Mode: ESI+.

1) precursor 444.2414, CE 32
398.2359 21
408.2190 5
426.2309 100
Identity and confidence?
Composition C22H38NO6S+; not identified further. Retention time: 10.5 min.
Peak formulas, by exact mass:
398.2359: C21H36NO4S+
426.2309: C22H36NO5S+

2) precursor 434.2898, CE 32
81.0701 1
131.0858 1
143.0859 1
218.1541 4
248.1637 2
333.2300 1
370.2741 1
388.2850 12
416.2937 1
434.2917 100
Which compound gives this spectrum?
Composition C25H40NO5+; not identified further. Retention time: 10.5 min.
Peak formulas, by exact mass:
81.0701: C6H9+
131.0858: C10H11+
143.0859: C11H11+
218.1541: C14H20NO+
248.1637: C15H22NO2+
370.2741: C24H36NO2+
388.2850: C24H38NO3+
434.2917: C25H40NO5+ precursor

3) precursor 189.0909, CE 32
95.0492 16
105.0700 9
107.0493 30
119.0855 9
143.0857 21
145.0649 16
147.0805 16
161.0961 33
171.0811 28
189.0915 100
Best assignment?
Composition C12H13O2+; not identified further. Retention time: 10.6 min.
Peak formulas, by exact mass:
95.0492: C6H7O+
105.0700: C8H9+
107.0493: C7H7O+
119.0855: C9H11+
143.0857: C11H11+
145.0649: C10H9O+
147.0805: C10H11O+
161.0961: C11H13O+
171.0811: C12H11O+
189.0915: C12H13O2+ precursor

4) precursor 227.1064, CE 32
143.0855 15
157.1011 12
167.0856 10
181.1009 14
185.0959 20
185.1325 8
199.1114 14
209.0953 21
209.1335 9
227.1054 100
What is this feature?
Composition C15H15O2+; not identified further. Retention time: 10.4 min.
Peak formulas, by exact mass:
143.0855: C11H11+
157.1011: C12H13+
167.0856: C13H11+
181.1009: C14H13+
185.0959: C13H13O+
199.1114: C14H15O+
209.0953: C15H13O+
227.1054: C15H15O2+ precursor

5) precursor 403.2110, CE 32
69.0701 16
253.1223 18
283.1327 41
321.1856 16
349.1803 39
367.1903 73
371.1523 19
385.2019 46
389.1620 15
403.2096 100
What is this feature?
Composition C23H31O6+; not identified further. Retention time: 10.6 min.
Peak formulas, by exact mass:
69.0701: C5H9+
253.1223: C17H17O2+
283.1327: C18H19O3+
321.1856: C22H25O2+
349.1803: C23H25O3+
367.1903: C23H27O4+
385.2019: C23H29O5+
403.2096: C23H31O6+ precursor

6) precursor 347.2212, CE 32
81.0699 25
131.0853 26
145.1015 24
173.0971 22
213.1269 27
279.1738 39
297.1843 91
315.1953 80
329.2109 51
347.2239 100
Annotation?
Composition C21H31O4+; not identified further. Retention time: 10.6 min.
Peak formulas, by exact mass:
81.0699: C6H9+
131.0853: C10H11+
145.1015: C11H13+
173.0971: C12H13O+
213.1269: C15H17O+
279.1738: C20H23O+
297.1843: C20H25O2+
315.1953: C20H27O3+
329.2109: C21H29O3+
347.2239: C21H31O4+ precursor

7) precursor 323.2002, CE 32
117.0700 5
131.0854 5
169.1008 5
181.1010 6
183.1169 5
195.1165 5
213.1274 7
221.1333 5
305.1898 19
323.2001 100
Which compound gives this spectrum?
Composition C22H27O2+; not identified further. Retention time: 10.6 min.
Peak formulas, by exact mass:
117.0700: C9H9+
131.0854: C10H11+
169.1008: C13H13+
181.1010: C14H13+
183.1169: C14H15+
195.1165: C15H15+
213.1274: C15H17O+
221.1333: C17H17+
305.1898: C22H25O+
323.2001: C22H27O2+ precursor

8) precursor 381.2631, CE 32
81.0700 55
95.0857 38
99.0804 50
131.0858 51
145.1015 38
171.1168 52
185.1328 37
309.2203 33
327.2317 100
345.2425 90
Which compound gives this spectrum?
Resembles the [M+H]+ spectrum of cholic acid (CC(CCC(=O)O)C1CCC2C3C(O)CC4CC(O)CCC4(C)C3CC(O)C12C, m/z 409.2949); the precursor differs by -C2H4. 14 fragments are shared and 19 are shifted. That gives C22H36O5 ([M+H]+). The scaffold is a hypothesis. Retention time: 10.5 min.
Peak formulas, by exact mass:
81.0700: C6H9+
95.0857: C7H11+
131.0858: C10H11+
145.1015: C11H13+
171.1168: C13H15+
185.1328: C14H17+
327.2317: C22H31O2+
345.2425: C22H33O3+

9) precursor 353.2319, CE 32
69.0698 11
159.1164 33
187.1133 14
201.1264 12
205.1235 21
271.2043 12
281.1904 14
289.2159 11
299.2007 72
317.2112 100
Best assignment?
Level 3: related to the [M+H]+ ion of 13,14-dihydro-15-keto Prostaglandin E1, CCCCCC(=O)CCC1C(O)CC(=O)C1CCCCCCC(=O)O, with -H2 (-2.0157 Da). (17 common, 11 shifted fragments) That gives C20H32O5 ([M+H]+). The link is tentative. Retention time: 10.7 min.
Peak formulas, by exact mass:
69.0698: C5H9+
159.1164: C12H15+
281.1904: C20H25O+
289.2159: C19H29O2+
299.2007: C20H27O2+
317.2112: C20H29O3+

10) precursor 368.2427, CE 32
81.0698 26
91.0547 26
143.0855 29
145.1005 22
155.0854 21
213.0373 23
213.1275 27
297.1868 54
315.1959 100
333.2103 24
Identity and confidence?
Composition C20H34NO5+; not identified further. Retention time: 10.4 min.
Peak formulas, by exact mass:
81.0698: C6H9+
91.0547: C7H7+
143.0855: C11H11+
145.1005: C11H13+
155.0854: C12H11+
315.1959: C20H27O3+

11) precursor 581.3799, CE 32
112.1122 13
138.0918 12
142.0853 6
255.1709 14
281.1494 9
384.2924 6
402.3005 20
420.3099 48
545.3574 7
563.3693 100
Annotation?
Ion formula probably C31H53N2O8+. Retention time: 10.5 min.
Peak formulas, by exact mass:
112.1122: C7H14N+
138.0918: C8H12NO+
255.1709: C13H23N2O3+
281.1494: C14H21N2O4+
402.3005: C25H40NO3+
420.3099: C25H42NO4+
545.3574: C31H49N2O6+
563.3693: C31H51N2O7+

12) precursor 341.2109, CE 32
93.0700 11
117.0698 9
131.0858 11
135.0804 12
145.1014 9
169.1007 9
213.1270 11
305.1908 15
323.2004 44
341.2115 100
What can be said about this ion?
Composition C22H29O3+; not identified further. Retention time: 10.6 min.
Peak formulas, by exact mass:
93.0700: C7H9+
117.0698: C9H9+
131.0858: C10H11+
135.0804: C9H11O+
145.1014: C11H13+
169.1007: C13H13+
213.1270: C15H17O+
305.1908: C22H25O+
323.2004: C22H27O2+
341.2115: C22H29O3+ precursor

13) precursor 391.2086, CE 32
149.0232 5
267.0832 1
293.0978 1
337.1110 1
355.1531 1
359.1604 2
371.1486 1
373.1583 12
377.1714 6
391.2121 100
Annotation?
No annotation. Retention time: 10.4 min.

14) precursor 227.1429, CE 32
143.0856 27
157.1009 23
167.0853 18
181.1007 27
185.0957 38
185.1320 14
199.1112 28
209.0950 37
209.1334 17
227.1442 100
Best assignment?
Composition C16H19O+; not identified further. Retention time: 10.4 min.
Peak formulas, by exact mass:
143.0856: C11H11+
157.1009: C12H13+
167.0853: C13H11+
181.1007: C14H13+
185.0957: C13H13O+
185.1320: C14H17+
199.1112: C14H15O+
209.1334: C16H17+
227.1442: C16H19O+ precursor

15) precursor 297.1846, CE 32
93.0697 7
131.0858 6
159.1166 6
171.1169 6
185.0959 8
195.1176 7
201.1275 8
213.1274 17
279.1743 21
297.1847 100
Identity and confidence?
Composition C20H25O2+; not identified further. Retention time: 10.4 min.
Peak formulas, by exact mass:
93.0697: C7H9+
131.0858: C10H11+
159.1166: C12H15+
171.1169: C13H15+
185.0959: C13H13O+
195.1176: C15H15+
201.1275: C14H17O+
213.1274: C15H17O+
279.1743: C20H23O+
297.1847: C20H25O2+ precursor

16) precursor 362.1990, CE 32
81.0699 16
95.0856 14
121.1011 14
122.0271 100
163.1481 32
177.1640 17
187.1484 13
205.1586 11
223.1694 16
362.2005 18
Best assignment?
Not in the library, but it fragments like 3-hydroxylauroyl cysteine (CCCCCCCCCC(O)CC(=O)NC(CS)C(=O)O) offset by +42.0106 = +C2H2O. 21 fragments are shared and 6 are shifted. Formula C17H31NO5S, [M+H]+. Treat the relationship as a lead only. Retention time: 10.4 min.
Peak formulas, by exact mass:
81.0699: C6H9+
95.0856: C7H11+
121.1011: C9H13+
122.0271: C3H8NO2S+
163.1481: C12H19+
205.1586: C14H21O+
223.1694: C14H23O2+
362.2005: C17H32NO5S+ precursor

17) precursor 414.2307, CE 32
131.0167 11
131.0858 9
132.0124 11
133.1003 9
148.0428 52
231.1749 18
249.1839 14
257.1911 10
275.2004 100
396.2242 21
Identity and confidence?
Ion C21H36NO5S+, likely [M+H]+ of C21H35NO5S; structure open. Retention time: 10.6 min.
Peak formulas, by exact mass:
131.0167: C5H7O2S+
131.0858: C10H11+
132.0124: C4H6NO2S+
133.1003: C10H13+
148.0428: C5H10NO2S+
231.1749: C16H23O+
257.1911: C18H25O+
275.2004: C18H27O2+

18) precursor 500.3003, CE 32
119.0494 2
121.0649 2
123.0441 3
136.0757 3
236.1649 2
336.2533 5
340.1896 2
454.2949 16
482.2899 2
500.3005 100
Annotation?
Composition C29H42NO6+; not identified further. Likely class: Carboxylic acids and derivatives. Retention time: 10.7 min.
Peak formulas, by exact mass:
119.0494: C8H7O+
121.0649: C8H9O+
123.0441: C7H7O2+
136.0757: C8H10NO+
236.1649: C14H22NO2+
336.2533: C20H34NO3+
340.1896: C18H28O6+•
454.2949: C28H40NO4+
482.2899: C29H40NO5+
500.3005: C29H42NO6+ precursor

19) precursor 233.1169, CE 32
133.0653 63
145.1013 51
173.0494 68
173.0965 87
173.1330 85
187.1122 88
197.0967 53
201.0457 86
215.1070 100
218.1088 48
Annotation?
Composition C14H17O3+; not identified further. Retention time: 10.4 min.
Peak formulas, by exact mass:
133.0653: C9H9O+
145.1013: C11H13+
173.0965: C12H13O+
187.1122: C13H15O+
197.0967: C14H13O+
215.1070: C14H15O2+
Chance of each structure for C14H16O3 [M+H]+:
fraxinellone, CC1=C2C(=O)OC(c3ccoc3)C2(C)CCC1, p=0.14
something else, p=0.86

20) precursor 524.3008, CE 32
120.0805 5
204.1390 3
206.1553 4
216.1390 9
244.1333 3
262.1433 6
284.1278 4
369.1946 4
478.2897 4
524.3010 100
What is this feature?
Level 4: C31H42NO6+. Retention time: 10.5 min.
Peak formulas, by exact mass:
120.0805: C8H10N+
204.1390: C13H18NO+
216.1390: C14H18NO+
244.1333: C15H18NO2+
262.1433: C15H20NO3+
284.1278: C17H18NO3+
369.1946: C22H27NO4+•
524.3010: C31H42NO6+ precursor

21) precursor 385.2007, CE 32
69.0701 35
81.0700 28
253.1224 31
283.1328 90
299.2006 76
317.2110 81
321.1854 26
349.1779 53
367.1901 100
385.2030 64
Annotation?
Composition C23H29O5+; not identified further. Retention time: 10.6 min.
Peak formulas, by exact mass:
69.0701: C5H9+
81.0700: C6H9+
253.1224: C17H17O2+
283.1328: C18H19O3+
299.2006: C20H27O2+
321.1854: C22H25O2+
367.1901: C23H27O4+
385.2030: C23H29O5+ precursor

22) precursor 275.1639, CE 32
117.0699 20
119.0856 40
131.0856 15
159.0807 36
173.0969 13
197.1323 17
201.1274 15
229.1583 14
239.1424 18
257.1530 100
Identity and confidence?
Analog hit: parthenolide | C=C1C(=O)OC2C1CCC(C)=CCCC1(C)OC21 | [M+H]+ | delta +26.0157 | +C2H2. 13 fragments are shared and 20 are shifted. Likely C17H22O3, observed as [M+H]+. The link is tentative. Retention time: 10.6 min.
Peak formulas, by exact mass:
117.0699: C9H9+
119.0856: C9H11+
131.0856: C10H11+
159.0807: C11H11O+
173.0969: C12H13O+
197.1323: C15H17+
201.1274: C14H17O+
229.1583: C16H21O+
239.1424: C17H19O+
257.1530: C17H21O2+

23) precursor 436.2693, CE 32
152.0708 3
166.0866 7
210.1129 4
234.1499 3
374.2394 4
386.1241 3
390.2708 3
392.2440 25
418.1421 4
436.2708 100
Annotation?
Composition C24H38NO6+; not identified further. Retention time: 10.5 min.
Peak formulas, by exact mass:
152.0708: C8H10NO2+
166.0866: C9H12NO2+
210.1129: C11H16NO3+
234.1499: C14H20NO2+
392.2440: C22H34NO5+
436.2708: C24H38NO6+ precursor

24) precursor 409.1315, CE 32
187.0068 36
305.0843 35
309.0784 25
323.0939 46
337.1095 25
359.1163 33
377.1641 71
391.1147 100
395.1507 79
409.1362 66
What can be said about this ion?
No confident match or formula. Retention time: 10.4 min.

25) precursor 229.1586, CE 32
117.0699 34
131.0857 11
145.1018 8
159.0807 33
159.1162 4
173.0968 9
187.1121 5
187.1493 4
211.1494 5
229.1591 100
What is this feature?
Composition C16H21O+; not identified further. Retention time: 10.6 min.
Peak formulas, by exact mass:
117.0699: C9H9+
131.0857: C10H11+
145.1018: C11H13+
159.0807: C11H11O+
159.1162: C12H15+
173.0968: C12H13O+
187.1121: C13H15O+
229.1591: C16H21O+ precursor

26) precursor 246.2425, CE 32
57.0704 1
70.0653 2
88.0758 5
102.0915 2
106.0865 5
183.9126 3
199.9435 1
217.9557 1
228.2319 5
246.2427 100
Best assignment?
Composition C14H32NO2+; not identified further. Retention time: 10.6 min.
Peak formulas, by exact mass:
57.0704: C4H9+
228.2319: C14H30NO+
246.2427: C14H32NO2+ precursor

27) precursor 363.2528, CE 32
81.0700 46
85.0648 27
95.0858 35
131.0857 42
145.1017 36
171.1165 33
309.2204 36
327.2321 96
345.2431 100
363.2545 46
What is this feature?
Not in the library, but it fragments like Alfaxalone (CC(=O)C1CCC2C3CCC4CC(O)CCC4(C)C3C(=O)CC12C) offset by +30.0106 = +CH2O. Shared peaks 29, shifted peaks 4. Formula C22H34O4, [M+H]+. The scaffold is a hypothesis. Retention time: 10.5 min.
Peak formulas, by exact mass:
81.0700: C6H9+
85.0648: C5H9O+
95.0858: C7H11+
131.0857: C10H11+
145.1017: C11H13+
171.1165: C13H15+
309.2204: C22H29O+
327.2321: C22H31O2+
345.2431: C22H33O3+
363.2545: C22H35O4+ precursor

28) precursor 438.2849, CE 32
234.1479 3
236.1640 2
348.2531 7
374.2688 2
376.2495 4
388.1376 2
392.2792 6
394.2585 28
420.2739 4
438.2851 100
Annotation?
Composition C24H40NO6+; not identified further. Likely class: Carboxylic acids and derivatives. Retention time: 10.5 min.
Peak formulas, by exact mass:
236.1640: C14H22NO2+
348.2531: C21H34NO3+
374.2688: C23H36NO3+
376.2495: C22H34NO4+
392.2792: C23H38NO4+
394.2585: C22H36NO5+
420.2739: C24H38NO5+
438.2851: C24H40NO6+ precursor

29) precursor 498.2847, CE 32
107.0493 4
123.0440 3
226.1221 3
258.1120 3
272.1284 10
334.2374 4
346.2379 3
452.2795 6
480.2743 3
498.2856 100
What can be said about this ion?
Composition C29H40NO6+; not identified further. Retention time: 10.7 min.
Peak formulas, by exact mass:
107.0493: C7H7O+
123.0440: C7H7O2+
226.1221: C15H16NO+
258.1120: C15H16NO3+
272.1284: C16H18NO3+
334.2374: C20H32NO3+
346.2379: C21H32NO3+
452.2795: C28H38NO4+
480.2743: C29H38NO5+
498.2856: C29H40NO6+ precursor

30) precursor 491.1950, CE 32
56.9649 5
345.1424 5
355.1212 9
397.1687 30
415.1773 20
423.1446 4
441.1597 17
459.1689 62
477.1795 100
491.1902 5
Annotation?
Not annotated. Retention time: 10.6 min.

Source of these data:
Organism or sample type: Homo sapiens
Instrument: Thermo Q Exactive HF-X Orbitrap
Study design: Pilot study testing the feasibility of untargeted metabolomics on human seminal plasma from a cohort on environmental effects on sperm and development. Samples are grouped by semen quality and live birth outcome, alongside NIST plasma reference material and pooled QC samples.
Sample: birth outcome: Not-live birth; clinical group: low semen quality; material: seminal plasma; chromatography: Reversed phase; Acquity UPLC HSS T3 C18 (100 x 2.1mm, 1.8um); seminal quality: LSQ
Study: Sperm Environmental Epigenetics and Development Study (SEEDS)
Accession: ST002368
